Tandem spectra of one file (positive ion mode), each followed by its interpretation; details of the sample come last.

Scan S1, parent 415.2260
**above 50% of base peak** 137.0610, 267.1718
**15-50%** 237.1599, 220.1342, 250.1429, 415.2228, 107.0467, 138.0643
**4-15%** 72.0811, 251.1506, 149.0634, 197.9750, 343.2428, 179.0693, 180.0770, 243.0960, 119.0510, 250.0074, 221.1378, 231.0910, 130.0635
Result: Likely formula C23H30N2O5 ([M+H]+, ion C23H31N2O5+). Eluted at 2.3 min.
Annotated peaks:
- 72.0811 C4H10N+
- 107.0467 C2H7N2O3+
- 119.0510 C8H7O+
- 130.0635 C9H8N+
- 137.0610 C8H9O2+
- 179.0693 C10H11O3+
- 220.1342 C13H18NO2+ loss of C10H13NO3
- 237.1599 C13H21N2O2+ loss of C10H10O3
- 243.0960 C10H15N2O5+ loss of C13H16
- 250.1429 C14H20NO3+ loss of C9H11NO2
- 415.2228 precursor
Chance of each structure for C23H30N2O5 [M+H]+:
- 21% COc1cc(CCC(=O)NCCCCNC(=O)CCc2ccc(O)cc2)ccc1O (in silico)
- 79% not listed

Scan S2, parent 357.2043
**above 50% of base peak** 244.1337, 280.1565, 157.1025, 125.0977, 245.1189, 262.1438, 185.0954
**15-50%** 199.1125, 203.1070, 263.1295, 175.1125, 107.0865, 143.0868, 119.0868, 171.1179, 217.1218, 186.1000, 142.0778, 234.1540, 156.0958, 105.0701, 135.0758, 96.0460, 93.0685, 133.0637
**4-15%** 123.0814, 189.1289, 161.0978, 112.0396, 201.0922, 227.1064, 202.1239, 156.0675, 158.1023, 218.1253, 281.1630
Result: Acetoxycycloheximide, CC(=O)OC1(C)CC(C)C(=O)C(C(O)CC2CC(=O)NC(=O)C2)C1; C17H25NO6, [M+NH4]+. No standard was run. Eluted at 2.4 min.
Annotated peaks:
- 93.0685 C7H9+
- 96.0460 C5H6NO+
- 105.0701 C8H9+
- 107.0865 C8H11+
- 112.0396 C5H6NO2+
- 119.0868 C9H11+
- 123.0814 C8H11O+
- 125.0977 C8H13O+
- 133.0637 C9H9O+
- 135.0758 C4H11N2O3+
- 143.0868 C11H11+
- 157.1025 C12H13+
- 161.0978 C11H13O+ loss of C6H16N2O5
- 171.1179 C13H15+ loss of C4H14N2O6
- 175.1125 C12H15O+ loss of C5H14N2O5
- 185.0954 C13H13O+ loss of C4H16N2O5
- 189.1289 C13H17O+ loss of C4H12N2O5
- 199.1125 C14H15O+ loss of C3H14N2O5
- 217.1218 C14H17O2+ loss of C3H12N2O4
- 227.1064 C15H15O2+ loss of C2H14N2O4
- 244.1337 C15H18NO2+ loss of C2H11NO4
- 245.1189 C15H17O3+ loss of C2H12N2O3
- 262.1438 C15H20NO3+ loss of C2H9NO3
- 263.1295 C15H19O4+ loss of C2H10N2O2
- 280.1565 C15H22NO4+ loss of C2H7NO2
Chance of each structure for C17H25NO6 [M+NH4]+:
- 100% Acetoxycycloheximide, CC(=O)OC1(C)CC(C)C(=O)C(C(O)CC2CC(=O)NC(=O)C2)C1
- 0% not listed

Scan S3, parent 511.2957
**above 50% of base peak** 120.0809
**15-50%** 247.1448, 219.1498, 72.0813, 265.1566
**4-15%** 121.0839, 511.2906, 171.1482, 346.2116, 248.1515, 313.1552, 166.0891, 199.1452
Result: Likely formula C28H38N4O5 ([M+H]+, ion C28H39N4O5+). Eluted at 2.8 min.
Annotated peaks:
- 72.0813 C4H10N+
- 120.0809 C8H10N+
- 171.1482 C9H19N2O+
- 199.1452 C10H19N2O2+
- 219.1498 C13H19N2O+
- 247.1448 C14H19N2O2+
- 313.1552 C18H21N2O3+ loss of C10H18N2O2
- 346.2116 C19H28N3O3+ loss of C9H11NO2
- 511.2906 precursor
Chance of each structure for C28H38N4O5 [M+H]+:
- 20% CC(C)C(N)C(=O)NC(Cc1ccccc1)C(=O)NC(Cc1ccccc1)C(=O)NC(C(=O)O)C(C)C (in silico)
- 5% Bilaid A, CC(C)C(NC(=O)C(N)Cc1ccccc1)C(=O)NC(C(=O)NC(Cc1ccccc1)C(=O)O)C(C)C
- 75% not listed

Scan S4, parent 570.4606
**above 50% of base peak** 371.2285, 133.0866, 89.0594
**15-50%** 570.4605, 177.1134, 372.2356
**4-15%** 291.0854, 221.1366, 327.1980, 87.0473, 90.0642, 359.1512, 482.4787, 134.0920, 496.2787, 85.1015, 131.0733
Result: Likely formula C29H60O9 ([M+NH4]+, ion C29H64NO9+). Class: Organooxygen compounds. Eluted at 4.4 min.
Annotated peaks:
- 85.1015 C6H13+
- 89.0594 C4H9O2+
- 133.0866 C6H13O3+
- 177.1134 C8H17O4+
- 221.1366 C10H21O5+
- 327.1980 C14H31O8+
- 371.2285 C16H35O9+ loss of C13H29N
- 570.4605 precursor
Chance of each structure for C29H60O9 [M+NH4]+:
- 26% CCCCCCCCCCCC(C)OCCOCCOCCOCCOCCOCCOCCOCCO
- 14% CCCCCCCCCCCCCOCCOCCOCCOCCOCCOCCOCCOCCO
- 4% CCCCCCCCCCC(CC)OCCOCCOCCOCCOCCOCCOCCOCCO (in silico)
- 3% CCCCCCC(CCCCCC)OCCOCCOCCOCCOCCOCCOCCOCCO (in silico)
- 53% not listed

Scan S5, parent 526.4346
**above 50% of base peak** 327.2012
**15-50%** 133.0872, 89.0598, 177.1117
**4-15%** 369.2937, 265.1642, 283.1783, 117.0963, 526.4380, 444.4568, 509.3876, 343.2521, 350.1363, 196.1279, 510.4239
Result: Likely formula C27H56O8 ([M+NH4]+, ion C27H60NO8+). Class: Organooxygen compounds. Eluted at 4.4 min.
Annotated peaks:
- 265.1642 C12H25O6+
- 327.2012 C14H31O8+ loss of C13H29N
Chance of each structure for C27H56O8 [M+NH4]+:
- 19% CCCCCCCCCCCCCOCCOCCOCCOCCOCCOCCOCCO
- 10% CCCCCCCCCCCC(C)OCCOCCOCCOCCOCCOCCOCCO (in silico)
- 71% not listed

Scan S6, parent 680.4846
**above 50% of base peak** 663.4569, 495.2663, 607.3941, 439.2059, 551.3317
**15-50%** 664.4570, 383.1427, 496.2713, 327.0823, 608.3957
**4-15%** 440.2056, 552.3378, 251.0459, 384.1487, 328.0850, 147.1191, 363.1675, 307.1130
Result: The ion is C42H67NO4P+. Class: Organic phosphoric acids and derivatives. Eluted at 6.9 min.
Annotated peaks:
- 251.0459 C12H12O4P+
- 383.1427 C22H24O4P+
- 439.2059 C26H32O4P+
- 495.2663 C30H40O4P+ loss of C12H27N
- 551.3317 C34H48O4P+ loss of C8H19N
- 607.3941 C38H56O4P+ loss of C4H11N
- 663.4569 C42H64O4P+ loss of NH3
- 664.4570 C41H63NO4P+ loss of CH4

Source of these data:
Acquired on: Maxis II HD Bruker q-TOF
Preparation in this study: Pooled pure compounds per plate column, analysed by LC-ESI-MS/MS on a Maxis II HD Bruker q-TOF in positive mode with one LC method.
Material: 2-amino-3-[4-hydroxy-3-(3-methylbut-2-enyl)phenyl]propanoic acid
Run type: standard
Dataset: NIH NGC Natural Products 2406 Standards analyzed by untargeted LC-MS/MS in positive ionization mode - part 1
